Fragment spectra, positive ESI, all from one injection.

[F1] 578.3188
strong (>30%): 183.1491 [C10H19N2O+] 211.1440 [C11H19N2O2+] 316.1865 [C14H26N3O5+]
medium (5-30%): 86.0963 [C5H12N+] 136.0756 [C8H10NO+] 182.0447 [C8H8NO4+] 263.0694 [C17H11O3+] 298.1759 [C14H24N3O4+] 445.2113 [C27H29N2O4+ (CH15N3O4 lost)] 473.2061
Ion C28H44N5O8+, likely [M+H]+ of C28H43N5O8; structure open. Retention time: 300 s.

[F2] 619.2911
strong (>30%): 341.1819 [C15H25N4O5+]
medium (5-30%): 147.0763 [C5H11N2O3+] 244.1290 [C10H18N3O4+] 251.1211 [C13H19N2OS+] 357.2133 [C16H29N4O5+] 619.2874 [C29H43N6O7S+ (precursor)]
weak (<5%): 130.0498 [C5H8NO3+] 183.1491 279.1161 376.1691
Ion C29H43N6O7S+, likely [M+H]+ of C29H42N6O7S; structure open. Retention time: 301 s.
Structure candidates for C29H42N6O7S [M+H]+, most likely first: CSCCC(N)C(=O)NC(Cc1ccccc1)C(=O)N1CCCC1C(=O)N1CCCC1C(=O)NC(CCC(N)=O)C(=O)O (in silico), p=0.22; none of these, p=0.78

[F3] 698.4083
strong (>30%): 183.1500 211.1451 217.1193 [C10H13N6+] 312.1933 [C16H22N7+] 318.1676 [C14H20N7O2+] 482.2999 528.3057 [C29H42N3O6+ (C3H14N4O4 lost)] 698.4120 [C32H56N7O10+ (precursor)]
medium (5-30%): 294.1826 383.2310
Ion C32H56N7O10+, likely [M+H]+ of C32H55N7O10; structure open. Retention time: 302 s.

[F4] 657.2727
strong (>30%): 332.1450 [C13H22N3O7+] 333.1483 [C22H21O3+]
medium (5-30%): 157.0971 [C7H13N2O2+] 185.0920 [C8H13N2O3+] 186.0953 235.0923 [C8H15N2O6+] 314.1345 [C13H20N3O6+] 315.1377 [C22H19O2+] 511.2224 640.2645
Ion C27H41N6O13+, likely [M+H]+ of C27H40N6O13; structure open. Class: Peptidomimetics. Retention time: 303 s.
Structure candidates for C27H40N6O13 [M+H]+, most likely first: CC(C)C(NC(=O)C(CC(=O)O)NC(=O)C1CCC(=O)N1)C(=O)N1CCCC1C(=O)NC(CO)C(=O)NC(CCC(=O)O)C(=O)O (in silico), p=0.22; none of these, p=0.78

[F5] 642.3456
strong (>30%): 226.1184 [C10H16N3O3+] 472.2399 [C20H34N5O8+ (C8H14N2O2 lost)]
medium (5-30%): 115.0865 [C5H11N2O+] 198.1236 [C9H16N3O2+] 355.1610 [C15H23N4O6+] 455.2133 [C20H31N4O8+ (C8H17N3O2 lost)] 525.2665 [C23H37N6O8+ (C5H11NO2 lost)] 642.3450 [C28H48N7O10+ (precursor)]
weak (<5%): 84.0443 357.1767 [C15H25N4O6+]
Ion C28H48N7O10+, likely [M+H]+ of C28H47N7O10; structure open. Retention time: 305 s.
Structure candidates for C28H47N7O10 [M+H]+, most likely first: CCC(C)C(NC(=O)CN)C(=O)N1CCCC1C(=O)NC(CCC(N)=O)C(=O)NC(CCC(=O)O)C(=O)NC(C(=O)O)C(C)C (in silico), p=0.10; none of these, p=0.90

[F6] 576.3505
strong (>30%): 110.0712 [C5H8N3+] 211.1440 [C11H19N2O2+] 223.1552 [C11H19N4O+] 251.1501 [C12H19N4O2+] 326.2072 [C16H28N3O4+] 576.3501 [C28H46N7O6+ (precursor)]
medium (5-30%): 116.0705 [C5H10NO2+] 178.1338 [C10H16N3+] 183.1491 [C10H19N2O+] 461.2868 [C23H37N6O4+ (C5H9NO2 lost)]
Ion C28H46N7O6+, likely [M+H]+ of C28H45N7O6; structure open. Class: Polypeptides. Retention time: 307 s.
Structure candidates for C28H45N7O6 [M+H]+, most likely first: CC(C)CC(NC(=O)C1CCCN1C(=O)C(CC(C)C)NC(=O)C(N)Cc1cnc[nH]1)C(=O)N1CCCC1C(=O)O, p=0.13; CCC(C)C(NC(=O)C1CCCN1C(=O)C(NC(=O)C(N)Cc1cnc[nH]1)C(C)CC)C(=O)N1CCCC1C(=O)O (in silico), p=0.04; CCC(C)C(NC(=O)C(N)Cc1cnc[nH]1)C(=O)N1CCCC1C(=O)NC(CC(C)C)C(=O)N1CCCC1C(=O)O (in silico), p=0.03; none of these, p=0.80

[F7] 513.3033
strong (>30%): 229.1544 [C11H21N2O3+] 285.1554 [C12H21N4O4+]
medium (5-30%): 70.0650 [C4H8N+] 72.0807 [C4H10N+] 99.0552 [C4H7N2O+] 141.0657 [C6H9N2O2+] 158.0923 [C6H12N3O2+] 186.0872 [C7H12N3O3+] 226.1184 [C10H16N3O3+] 268.1288 [C12H18N3O4+]
Ion C23H41N6O7+, likely [M+H]+ of C23H40N6O7; structure open. Retention time: 308 s.
Structure candidates for C23H40N6O7 [M+H]+, most likely first: CCC(C)C(NC(=O)C1CCCN1C(=O)C(NC(=O)C(C)NC(=O)C(N)CC(N)=O)C(C)C)C(=O)O (in silico), p=0.10; CC(C)CC(NC(=O)C1CCCN1C(=O)C(NC(=O)C(C)NC(=O)C(N)CC(N)=O)C(C)C)C(=O)O (in silico), p=0.04; none of these, p=0.86

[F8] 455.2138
strong (>30%): 70.0650 [C4H8N+] 215.1388 [C10H19N2O3+] 216.1422
medium (5-30%): 71.0683 84.0442 [C4H6NO+] 169.1334 [C9H17N2O+] 339.1379
weak (<5%): 170.1367 242.0851 410.2114
Ion C20H31N4O8+, likely [M+H]+ of C20H30N4O8; structure open. Retention time: 310 s.
Structure candidates, most likely first: CC(C)C(NC(=O)C1CCCN1C(=O)C(CCC(=O)O)NC(=O)C1CCC(=O)N1)C(=O)O as [M+H]+ (in silico), p=0.14; CC(C)C(NC(=O)C1CCCN1C(=O)C(CCC(=O)O)NC(=O)C(N)CCC(=O)O)C(=O)O as [M+H-H2O]+ (in silico), p=0.06; none of these, p=0.80

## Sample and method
Sample origin: Escherichia coli
MS platform: Orbitrap Fusion Lumos
Preparation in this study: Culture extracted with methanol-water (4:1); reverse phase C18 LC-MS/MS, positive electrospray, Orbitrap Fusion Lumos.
Run details: material: bacterial culture; bile acid set: unconjugated (CD); treatment: cholic acid and deoxycholic acid; method: C18 reverse phase, positive ESI, Orbitrap Fusion Lumos; genotype: expressing Bifidobacterium bile salt hydrolase; strain: BL21(DE3); extract: methanol-water (4:1)
Title: Bile salt hydrolase (BSH) recombinant Escherichia coli treated with Cholic acid / Deoxycholic acid, and Taurocholic acid / Glyocholic acid
